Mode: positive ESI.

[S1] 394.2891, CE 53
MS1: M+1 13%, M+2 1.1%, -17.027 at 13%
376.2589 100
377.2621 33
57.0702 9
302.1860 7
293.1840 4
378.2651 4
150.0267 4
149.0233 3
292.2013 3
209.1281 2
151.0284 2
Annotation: No annotation. tR 193 s.

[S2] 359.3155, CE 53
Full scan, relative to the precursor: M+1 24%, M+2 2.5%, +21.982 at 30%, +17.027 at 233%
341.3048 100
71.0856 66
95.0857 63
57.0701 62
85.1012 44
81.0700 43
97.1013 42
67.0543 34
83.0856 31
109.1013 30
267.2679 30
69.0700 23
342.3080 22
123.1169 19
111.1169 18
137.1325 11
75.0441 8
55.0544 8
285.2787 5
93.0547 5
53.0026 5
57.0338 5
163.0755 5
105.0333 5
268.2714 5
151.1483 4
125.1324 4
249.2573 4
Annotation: Ion C21H43O4+, likely [M+H]+ of C21H42O4; structure open. Confidence 0.99. tR 194 s.
Annotated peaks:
- 341.3048 C21H41O3+
- 285.2787 C18H37O2+
- 267.2679 C18H35O+
- 249.2573 C18H33+
- 151.1483 C11H19+
- 137.1325 C10H17+
- 125.1324 C9H17+
- 123.1169 C9H15+
- 111.1169 C8H15+
- 109.1013 C8H13+
- 97.1013 C7H13+
- 95.0857 C7H11+
- 93.0547 C3H9O3+
- 85.1012 C6H13+
- 83.0856 C6H11+
- 81.0700 C6H9+
- 75.0441 C3H7O2+
- 71.0856 C5H11+
- 69.0700 C5H9+
- 67.0543 C5H7+
- 57.0701 C4H9+
- 57.0338 C3H5O+
- 55.0544 C4H7+
- 53.0026 C3HO+

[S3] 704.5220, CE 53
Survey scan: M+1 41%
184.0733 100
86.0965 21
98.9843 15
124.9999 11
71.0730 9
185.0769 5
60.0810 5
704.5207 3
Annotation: Fragments are those of a phosphatidylcholine. Mass fits PC 30:1, C38H74NO8P, as [M+H]+. tR 195 s.
Annotated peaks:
- 704.5207 precursor
- 184.0733 C5H15NO4P+
- 124.9999 C2H6O4P+
- 98.9843 H4O4P+
- 86.0965 C5H12N+
- 60.0810 C3H10N+

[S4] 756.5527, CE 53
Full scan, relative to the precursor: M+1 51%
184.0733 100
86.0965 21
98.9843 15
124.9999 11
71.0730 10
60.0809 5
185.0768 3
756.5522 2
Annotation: Lipid: PC 34:3 (C42H78NO8P, [M+H]+). tR 195 s.
Annotated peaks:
- 756.5522 precursor
- 184.0733 C5H15NO4P+
- 124.9999 C2H6O4P+
- 98.9843 H4O4P+
- 86.0965 C5H12N+
- 60.0809 C3H10N+

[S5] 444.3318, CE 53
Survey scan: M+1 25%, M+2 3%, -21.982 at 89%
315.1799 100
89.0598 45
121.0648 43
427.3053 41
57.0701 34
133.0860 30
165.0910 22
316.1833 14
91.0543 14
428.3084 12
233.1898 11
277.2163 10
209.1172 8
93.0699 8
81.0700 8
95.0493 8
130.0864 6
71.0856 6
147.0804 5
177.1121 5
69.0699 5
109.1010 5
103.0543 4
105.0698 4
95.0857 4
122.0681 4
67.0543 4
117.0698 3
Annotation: The ion is C24H46NO6+. Likely class: Benzene and substituted derivatives. Confidence 1.00. tR 198 s.
Annotated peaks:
- 427.3053 C24H43O6+
- 315.1799 C16H27O6+
- 233.1898 C16H25O+
- 209.1172 C12H17O3+
- 165.0910 C10H13O2+
- 147.0804 C10H11O+
- 121.0648 C8H9O+
- 109.1010 C8H13+
- 103.0543 C8H7+
- 95.0493 C6H7O+
- 93.0699 C7H9+
- 91.0543 C7H7+
- 81.0700 C6H9+
- 71.0856 C5H11+
- 69.0699 C5H9+
- 57.0701 C4H9+

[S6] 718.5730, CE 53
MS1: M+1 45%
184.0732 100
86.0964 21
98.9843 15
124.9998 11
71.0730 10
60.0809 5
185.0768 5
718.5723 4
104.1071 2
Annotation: [M+H]+ of PC O-32:1, C40H80NO7P (rule-based lipid annotation). tR 199 s.
Annotated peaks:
- 718.5723 precursor
- 184.0732 C5H15NO4P+
- 124.9998 C2H6O4P+
- 98.9843 H4O4P+
- 86.0964 C5H12N+
- 60.0809 C3H10N+

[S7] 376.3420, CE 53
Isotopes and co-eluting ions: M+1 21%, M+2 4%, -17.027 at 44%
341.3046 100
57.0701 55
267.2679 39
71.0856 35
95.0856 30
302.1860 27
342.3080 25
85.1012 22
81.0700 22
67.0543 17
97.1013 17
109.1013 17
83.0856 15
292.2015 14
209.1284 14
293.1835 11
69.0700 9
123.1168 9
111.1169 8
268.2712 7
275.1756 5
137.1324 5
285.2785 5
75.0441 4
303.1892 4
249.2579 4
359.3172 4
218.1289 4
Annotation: [M+NH4]+ of C21H42O4. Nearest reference: MG 18:0; the fit is partial. Class: monoacylglycerol. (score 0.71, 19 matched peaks). tR 201 s.
Annotated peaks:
- 341.3046 C21H41O3+
- 285.2785 C18H37O2+
- 267.2679 C18H35O+
- 249.2579 C18H33+
- 137.1324 C10H17+
- 123.1168 C9H15+
- 111.1169 C8H15+
- 109.1013 C8H13+
- 97.1013 C7H13+
- 95.0856 C7H11+
- 85.1012 C6H13+
- 83.0856 C6H11+
- 81.0700 C6H9+
- 75.0441 C3H7O2+
- 71.0856 C5H11+

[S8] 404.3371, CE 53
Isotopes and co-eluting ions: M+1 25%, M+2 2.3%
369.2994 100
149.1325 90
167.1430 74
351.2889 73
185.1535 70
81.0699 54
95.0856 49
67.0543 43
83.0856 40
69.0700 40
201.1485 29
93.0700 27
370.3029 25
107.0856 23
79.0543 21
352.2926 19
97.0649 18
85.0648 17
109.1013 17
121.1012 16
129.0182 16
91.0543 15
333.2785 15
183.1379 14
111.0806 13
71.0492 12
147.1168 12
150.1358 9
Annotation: Ion C22H46NO5+, likely [M+NH4]+ of C22H42O5; structure open. Confidence 0.98. tR 202 s.
Annotated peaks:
- 369.2994 C22H41O4+
- 351.2889 C22H39O3+
- 333.2785 C22H37O2+
- 201.1485 C11H21O3+
- 185.1535 C11H21O2+
- 183.1379 C11H19O2+
- 167.1430 C11H19O+
- 149.1325 C11H17+
- 147.1168 C11H15+
- 129.0182 C5H5O4+
- 121.1012 C9H13+
- 111.0806 C7H11O+
- 109.1013 C8H13+
- 107.0856 C8H11+
- 97.0649 C6H9O+
- 95.0856 C7H11+
- 93.0700 C7H9+
- 91.0543 C7H7+
- 85.0648 C5H9O+
- 83.0856 C6H11+
- 81.0699 C6H9+
- 79.0543 C6H7+
- 71.0492 C4H7O+
- 69.0700 C5H9+
- 67.0543 C5H7+

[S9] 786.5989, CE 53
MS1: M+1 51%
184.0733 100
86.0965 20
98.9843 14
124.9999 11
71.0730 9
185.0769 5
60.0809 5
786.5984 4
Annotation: [M+H]+ of PC 36:2, C44H84NO8P (rule-based lipid annotation). tR 203 s.
Annotated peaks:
- 786.5984 precursor
- 184.0733 C5H15NO4P+
- 124.9999 C2H6O4P+
- 98.9843 H4O4P+
- 86.0965 C5H12N+
- 60.0809 C3H10N+

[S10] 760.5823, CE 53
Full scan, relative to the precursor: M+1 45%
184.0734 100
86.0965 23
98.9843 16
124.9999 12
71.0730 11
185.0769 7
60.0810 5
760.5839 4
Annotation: [M+H]+ of PC 34:1, C42H82NO8P (rule-based lipid annotation). tR 203 s.
Annotated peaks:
- 760.5839 precursor
- 184.0734 C5H15NO4P+
- 124.9999 C2H6O4P+
- 98.9843 H4O4P+
- 86.0965 C5H12N+
- 60.0810 C3H10N+

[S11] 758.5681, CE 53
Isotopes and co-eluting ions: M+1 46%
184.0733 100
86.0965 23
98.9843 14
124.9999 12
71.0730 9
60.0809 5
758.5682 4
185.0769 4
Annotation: [M+H]+ of PC 34:2, C42H80NO8P (rule-based lipid annotation). tR 203 s.
Annotated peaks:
- 758.5682 precursor
- 184.0733 C5H15NO4P+
- 124.9999 C2H6O4P+
- 98.9843 H4O4P+
- 86.0965 C5H12N+
- 60.0809 C3H10N+

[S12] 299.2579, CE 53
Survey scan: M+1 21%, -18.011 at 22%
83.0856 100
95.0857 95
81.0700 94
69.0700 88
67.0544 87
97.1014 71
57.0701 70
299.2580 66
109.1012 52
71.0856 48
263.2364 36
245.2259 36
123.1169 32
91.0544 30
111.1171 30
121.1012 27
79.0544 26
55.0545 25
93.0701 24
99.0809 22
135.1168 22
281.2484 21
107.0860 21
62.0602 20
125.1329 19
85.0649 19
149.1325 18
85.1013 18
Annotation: The ion is C18H35O3+. Confidence 1.00. tR 205 s.
Annotated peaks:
- 299.2580 precursor
- 281.2484 C18H33O2+
- 263.2364 C18H31O+
- 245.2259 C18H29+
- 149.1325 C11H17+
- 135.1168 C10H15+
- 125.1329 C9H17+
- 123.1169 C9H15+
- 121.1012 C9H13+
- 111.1171 C8H15+
- 109.1012 C8H13+
- 107.0860 C8H11+
- 99.0809 C6H11O+
- 97.1014 C7H13+
- 95.0857 C7H11+
- 93.0701 C7H9+
- 91.0544 C7H7+
- 85.1013 C6H13+
- 85.0649 C5H9O+
- 83.0856 C6H11+
- 81.0700 C6H9+
- 79.0544 C6H7+
- 71.0856 C5H11+
- 69.0700 C5H9+
- 67.0544 C5H7+
- 57.0701 C4H9+
- 55.0545 C4H7+

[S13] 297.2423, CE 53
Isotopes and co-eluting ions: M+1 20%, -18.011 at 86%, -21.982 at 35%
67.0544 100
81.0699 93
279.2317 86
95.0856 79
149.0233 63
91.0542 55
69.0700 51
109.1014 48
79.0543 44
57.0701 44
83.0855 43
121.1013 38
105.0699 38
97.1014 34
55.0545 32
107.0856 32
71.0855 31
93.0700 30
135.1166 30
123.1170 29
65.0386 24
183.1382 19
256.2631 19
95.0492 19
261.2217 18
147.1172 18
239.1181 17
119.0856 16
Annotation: The ion is C18H33O3+. Confidence 1.00. tR 205 s.
Annotated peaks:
- 279.2317 C18H31O2+
- 261.2217 C18H29O+
- 183.1382 C11H19O2+
- 147.1172 C11H15+
- 135.1166 C10H15+
- 123.1170 C9H15+
- 121.1013 C9H13+
- 119.0856 C9H11+
- 109.1014 C8H13+
- 107.0856 C8H11+
- 105.0699 C8H9+
- 97.1014 C7H13+
- 95.0856 C7H11+
- 95.0492 C6H7O+
- 93.0700 C7H9+
- 91.0542 C7H7+
- 83.0855 C6H11+
- 81.0699 C6H9+
- 79.0543 C6H7+
- 71.0855 C5H11+
- 69.0700 C5H9+
- 67.0544 C5H7+
- 65.0386 C5H5+
- 57.0701 C4H9+
- 55.0545 C4H7+

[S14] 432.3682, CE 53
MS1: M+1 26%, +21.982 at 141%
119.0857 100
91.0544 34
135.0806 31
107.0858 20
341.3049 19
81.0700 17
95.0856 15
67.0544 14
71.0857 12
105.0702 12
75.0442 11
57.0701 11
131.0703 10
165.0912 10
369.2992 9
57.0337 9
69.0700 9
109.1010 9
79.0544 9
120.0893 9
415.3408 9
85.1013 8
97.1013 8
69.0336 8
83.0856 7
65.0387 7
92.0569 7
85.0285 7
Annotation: Ion formula probably C24H50NO5+. Confidence 0.80. tR 206 s.
Annotated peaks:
- 369.2992 C22H41O4+
- 341.3049 C21H41O3+
- 165.0912 C10H13O2+
- 135.0806 C9H11O+
- 131.0703 C6H11O3+
- 119.0857 C9H11+
- 109.1010 C8H13+
- 107.0858 C8H11+
- 105.0702 C8H9+
- 97.1013 C7H13+
- 95.0856 C7H11+
- 91.0544 C7H7+
- 85.1013 C6H13+
- 85.0285 C4H5O2+
- 83.0856 C6H11+
- 81.0700 C6H9+
- 79.0544 C6H7+
- 75.0442 C3H7O2+
- 71.0857 C5H11+
- 69.0700 C5H9+
- 69.0336 C4H5O+
- 67.0544 C5H7+
- 65.0387 C5H5+
- 57.0701 C4H9+
- 57.0337 C3H5O+

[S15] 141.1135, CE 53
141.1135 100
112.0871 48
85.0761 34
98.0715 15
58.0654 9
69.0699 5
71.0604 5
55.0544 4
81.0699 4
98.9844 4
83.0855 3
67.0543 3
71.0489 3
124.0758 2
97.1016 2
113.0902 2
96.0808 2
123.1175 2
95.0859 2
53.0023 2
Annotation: Ion C6H13N4+, likely [M+H]+ of C6H12N4; structure open. Confidence 0.97. tR 208 s.
Annotated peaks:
- 141.1135 precursor
- 112.0871 C5H10N3+
- 98.0715 C4H8N3+
- 85.0761 C4H9N2+
- 71.0604 C3H7N2+
- 58.0654 C3H8N+
- 55.0544 C4H7+
Structure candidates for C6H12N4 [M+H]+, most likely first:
- Methenamine, C1N2CN3CN1CN(C2)C3 30%
- 1,3,5,7-tetrazatricyclo[5.1.1.13,5]decane, C1N2CN1CN1CN(C1)C2 15%
- 1,3,6,8-tetrazatricyclo[4.3.1.03,8]decane, C1CN2CN3CN1CN2C3 5%
- none of these 50%

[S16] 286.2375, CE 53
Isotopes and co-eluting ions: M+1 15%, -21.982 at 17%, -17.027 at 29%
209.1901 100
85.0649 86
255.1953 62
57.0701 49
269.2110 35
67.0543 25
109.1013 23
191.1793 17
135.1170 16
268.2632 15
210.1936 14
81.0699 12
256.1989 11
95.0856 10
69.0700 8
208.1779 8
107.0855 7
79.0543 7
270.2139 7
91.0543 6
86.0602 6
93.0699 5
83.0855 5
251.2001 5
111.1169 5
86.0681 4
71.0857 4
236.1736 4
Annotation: The ion is C16H32NO3+. Confidence 1.00. tR 209 s.
Annotated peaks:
- 269.2110 C16H29O3+
- 255.1953 C15H27O3+
- 251.2001 C16H27O2+
- 209.1901 C14H25O+
- 191.1793 C14H23+
- 135.1170 C10H15+
- 111.1169 C8H15+
- 109.1013 C8H13+
- 107.0855 C8H11+
- 95.0856 C7H11+
- 93.0699 C7H9+
- 91.0543 C7H7+
- 85.0649 C5H9O+
- 83.0855 C6H11+
- 81.0699 C6H9+
- 79.0543 C6H7+
- 69.0700 C5H9+
- 67.0543 C5H7+
- 57.0701 C4H9+

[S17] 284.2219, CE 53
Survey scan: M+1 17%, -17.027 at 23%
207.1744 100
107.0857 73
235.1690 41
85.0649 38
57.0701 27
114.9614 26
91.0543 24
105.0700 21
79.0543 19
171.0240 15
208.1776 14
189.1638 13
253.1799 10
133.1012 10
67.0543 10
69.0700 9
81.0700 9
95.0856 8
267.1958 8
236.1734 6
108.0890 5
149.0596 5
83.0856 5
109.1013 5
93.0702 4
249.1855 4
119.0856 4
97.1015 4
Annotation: The ion is C16H30NO3+. Confidence 1.00. tR 209 s.
Annotated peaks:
- 267.1958 C16H27O3+
- 253.1799 C15H25O3+
- 249.1855 C16H25O2+
- 235.1690 C15H23O2+
- 207.1744 C14H23O+
- 189.1638 C14H21+
- 149.0596 C9H9O2+
- 133.1012 C10H13+
- 119.0856 C9H11+
- 109.1013 C8H13+
- 107.0857 C8H11+
- 105.0700 C8H9+
- 97.1015 C7H13+
- 95.0856 C7H11+
- 93.0702 C7H9+
- 91.0543 C7H7+
- 85.0649 C5H9O+
- 83.0856 C6H11+
- 81.0700 C6H9+
- 79.0543 C6H7+
- 69.0700 C5H9+
- 67.0543 C5H7+
- 57.0701 C4H9+

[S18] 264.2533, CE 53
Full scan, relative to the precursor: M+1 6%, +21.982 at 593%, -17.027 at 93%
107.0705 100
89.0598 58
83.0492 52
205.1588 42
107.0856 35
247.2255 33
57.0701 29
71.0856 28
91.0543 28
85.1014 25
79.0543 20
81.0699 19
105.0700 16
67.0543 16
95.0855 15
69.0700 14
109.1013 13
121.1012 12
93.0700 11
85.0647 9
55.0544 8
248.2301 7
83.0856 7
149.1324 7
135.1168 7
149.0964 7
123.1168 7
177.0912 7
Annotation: Ion C14H34NO3+, likely [M+NH4]+ of C14H30O3; structure open. Confidence 0.94. tR 209 s.
Annotated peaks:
- 135.1168 C10H15+
- 123.1168 C9H15+
- 121.1012 C9H13+
- 109.1013 C8H13+
- 107.0856 C8H11+
- 107.0705 C4H11O3+
- 95.0855 C7H11+
- 93.0700 C7H9+
- 85.1014 C6H13+
- 85.0647 C5H9O+
- 83.0856 C6H11+
- 83.0492 C5H7O+
- 81.0699 C6H9+
- 79.0543 C6H7+
- 71.0856 C5H11+
- 69.0700 C5H9+
- 67.0543 C5H7+
- 57.0701 C4H9+
- 55.0544 C4H7+
Structure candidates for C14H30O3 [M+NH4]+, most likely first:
- 2-(2-decoxyethoxy)ethanol, CCCCCCCCCCOCCOCCO 24%
- 2-[2-(8-methylnonoxy)ethoxy]ethanol, CC(C)CCCCCCCOCCOCCO 8%
- 2-[2-(7-methylnonoxy)ethoxy]ethanol, CCC(C)CCCCCCOCCOCCO 4%
- none of these 64%

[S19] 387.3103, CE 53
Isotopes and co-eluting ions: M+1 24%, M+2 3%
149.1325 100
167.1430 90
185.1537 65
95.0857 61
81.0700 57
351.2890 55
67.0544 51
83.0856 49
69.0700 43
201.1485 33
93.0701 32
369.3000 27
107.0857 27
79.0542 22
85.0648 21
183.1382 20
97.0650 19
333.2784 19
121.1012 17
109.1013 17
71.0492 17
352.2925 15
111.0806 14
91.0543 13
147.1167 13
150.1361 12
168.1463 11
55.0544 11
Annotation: The ion is C22H43O5+. Confidence 0.99. tR 210 s.
Annotated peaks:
- 369.3000 C22H41O4+
- 351.2890 C22H39O3+
- 333.2784 C22H37O2+
- 201.1485 C11H21O3+
- 185.1537 C11H21O2+
- 183.1382 C11H19O2+
- 167.1430 C11H19O+
- 149.1325 C11H17+
- 147.1167 C11H15+
- 121.1012 C9H13+
- 111.0806 C7H11O+
- 109.1013 C8H13+
- 107.0857 C8H11+
- 97.0650 C6H9O+
- 95.0857 C7H11+
- 93.0701 C7H9+
- 91.0543 C7H7+
- 85.0648 C5H9O+
- 83.0856 C6H11+
- 81.0700 C6H9+
- 79.0542 C6H7+
- 71.0492 C4H7O+
- 69.0700 C5H9+
- 67.0544 C5H7+
- 55.0544 C4H7+

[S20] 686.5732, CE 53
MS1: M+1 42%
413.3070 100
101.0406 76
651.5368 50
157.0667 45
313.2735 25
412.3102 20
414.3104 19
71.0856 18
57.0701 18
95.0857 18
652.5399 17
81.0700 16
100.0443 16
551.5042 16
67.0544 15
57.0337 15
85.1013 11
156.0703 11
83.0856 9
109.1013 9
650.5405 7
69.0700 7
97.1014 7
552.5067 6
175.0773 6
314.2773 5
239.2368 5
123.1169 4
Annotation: [M+NH4]+ of DG 16:0_24:6, C43H72O5 (rule-based lipid annotation). tR 211 s.
Annotated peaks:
- 651.5368 C43H71O4+
- 551.5042 C35H67O4+
- 313.2735 C19H37O3+
- 239.2368 C16H31O+
- 109.1013 C8H13+
- 97.1014 C7H13+
- 95.0857 C7H11+
- 85.1013 C6H13+
- 83.0856 C6H11+
- 81.0700 C6H9+
- 71.0856 C5H11+
- 69.0700 C5H9+
- 67.0544 C5H7+
- 57.0701 C4H9+
- 57.0337 C3H5O+

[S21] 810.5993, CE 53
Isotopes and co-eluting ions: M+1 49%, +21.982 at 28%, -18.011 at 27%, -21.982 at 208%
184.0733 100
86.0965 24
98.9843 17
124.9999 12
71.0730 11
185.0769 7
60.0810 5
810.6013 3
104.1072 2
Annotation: Fragments are those of a phosphatidylcholine. Mass fits PC 38:4, C46H84NO8P, as [M+H]+. tR 211 s.
Annotated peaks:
- 810.6013 precursor
- 184.0733 C5H15NO4P+
- 124.9999 C2H6O4P+
- 98.9843 H4O4P+
- 86.0965 C5H12N+
- 60.0810 C3H10N+

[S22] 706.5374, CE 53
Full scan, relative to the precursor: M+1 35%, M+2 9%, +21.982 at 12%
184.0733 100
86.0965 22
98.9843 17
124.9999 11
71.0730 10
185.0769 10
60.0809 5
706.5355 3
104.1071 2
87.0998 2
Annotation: Level 3: PC 30:0 | C38H76NO8P | [M+H]+. tR 211 s.
Annotated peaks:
- 706.5355 precursor
- 184.0733 C5H15NO4P+
- 124.9999 C2H6O4P+
- 98.9843 H4O4P+
- 86.0965 C5H12N+
- 60.0809 C3H10N+

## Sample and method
Instrument: Thermo Q Exactive Orbitrap
Run details: run type: pooled QC; method: MS/MS positive mode; material: Cultured cells; chromatography: HILIC; SeQuant ZIC-pHILIC (150 x 4.2 mm, 5 um)
Dataset: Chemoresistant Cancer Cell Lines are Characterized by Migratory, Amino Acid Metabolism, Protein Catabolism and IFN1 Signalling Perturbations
